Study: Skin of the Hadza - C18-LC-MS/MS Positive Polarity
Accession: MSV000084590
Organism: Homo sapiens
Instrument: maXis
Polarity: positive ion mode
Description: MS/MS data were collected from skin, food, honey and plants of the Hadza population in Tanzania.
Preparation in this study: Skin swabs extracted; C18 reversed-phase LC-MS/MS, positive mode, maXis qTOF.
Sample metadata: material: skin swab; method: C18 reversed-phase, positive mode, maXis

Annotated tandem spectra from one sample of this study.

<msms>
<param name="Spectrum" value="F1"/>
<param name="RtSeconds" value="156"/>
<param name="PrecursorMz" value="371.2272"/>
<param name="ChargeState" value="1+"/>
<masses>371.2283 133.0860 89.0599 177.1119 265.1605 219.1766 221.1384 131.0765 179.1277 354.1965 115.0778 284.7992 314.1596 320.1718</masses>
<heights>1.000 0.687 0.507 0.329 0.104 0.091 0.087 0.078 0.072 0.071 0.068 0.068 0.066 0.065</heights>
<assignment>"C16H35O9+ precursor" "C6H13O3+" "C4H9O2+" "C8H17O4+" "" "C15H23O+" "C10H21O5+" "" "C8H19O4+" "" "" "" "" ""</assignment>
</msms>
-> Ion formula C16H35O9+; adduct and structure open. Estimated probability 0.94.

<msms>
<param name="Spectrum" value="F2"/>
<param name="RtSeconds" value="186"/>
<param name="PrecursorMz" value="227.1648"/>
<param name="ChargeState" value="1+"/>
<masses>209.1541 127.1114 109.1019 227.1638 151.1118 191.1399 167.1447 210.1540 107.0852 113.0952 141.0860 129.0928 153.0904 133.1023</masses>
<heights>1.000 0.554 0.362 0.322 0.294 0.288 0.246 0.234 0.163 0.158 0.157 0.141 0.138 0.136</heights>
<assignment>"C13H21O2+ loss of H2O" "C8H15O+" "C8H13+" "C13H23O3+ precursor" "C10H15O+ loss of C3H8O2" "" "C11H19O+ loss of C2H4O2" "" "C8H11+" "C7H13O+" "" "" "C9H13O2+ loss of C4H10O" "C10H13+ loss of C3H10O3"</assignment>
</msms>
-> Ion formula C13H23O3+; adduct and structure open. Estimated probability 0.99.

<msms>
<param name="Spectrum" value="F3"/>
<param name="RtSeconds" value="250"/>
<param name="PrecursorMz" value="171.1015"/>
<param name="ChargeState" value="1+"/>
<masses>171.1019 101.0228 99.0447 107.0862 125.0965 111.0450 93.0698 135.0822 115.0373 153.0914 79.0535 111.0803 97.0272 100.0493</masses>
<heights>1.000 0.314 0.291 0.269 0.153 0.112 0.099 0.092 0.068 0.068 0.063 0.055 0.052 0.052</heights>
<assignment>"C9H15O3+ precursor" "C4H5O3+ loss of C5H10" "C5H7O2+ loss of C4H8O" "C8H11+ loss of CH2O2 + H2O" "C8H13O+ loss of CH2O2" "C6H7O2+ loss of C3H8O" "C7H9+ loss of C2H6O3" "C9H11O+ loss of 2 H2O" "" "C9H13O2+ loss of H2O" "C6H7+ loss of C3H8O3" "C7H11O+ loss of C2H4O2" "" ""</assignment>
</msms>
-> Ion formula C9H15O3+; adduct and structure open. Estimated probability 1.00.

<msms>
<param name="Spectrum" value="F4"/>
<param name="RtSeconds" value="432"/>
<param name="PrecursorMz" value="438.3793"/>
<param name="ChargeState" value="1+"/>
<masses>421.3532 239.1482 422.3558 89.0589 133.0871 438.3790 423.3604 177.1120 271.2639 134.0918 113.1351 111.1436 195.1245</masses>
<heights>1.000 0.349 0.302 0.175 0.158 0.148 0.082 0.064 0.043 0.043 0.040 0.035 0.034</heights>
<assignment>"C23H49O6+ loss of NH3" "C10H23O6+" "" "" "" "C23H52NO6+ precursor" "" "" "" "" "" "" ""</assignment>
</msms>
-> Likely formula C23H48O6 ([M+NH4]+, ion C23H52NO6+). Likely class: Organooxygen compounds. Estimated probability 0.94.
Ranked candidates for C23H48O6 [M+NH4]+: 2-[2-[2-[2-(2-tridecoxyethoxy)ethoxy]ethoxy]ethoxy]ethanol, CCCCCCCCCCCCCOCCOCCOCCOCCOCCO 0.37; CCCCCCCCCCC(C)COCCOCCOCCOCCOCCO (in silico) 0.03; none of these 0.60
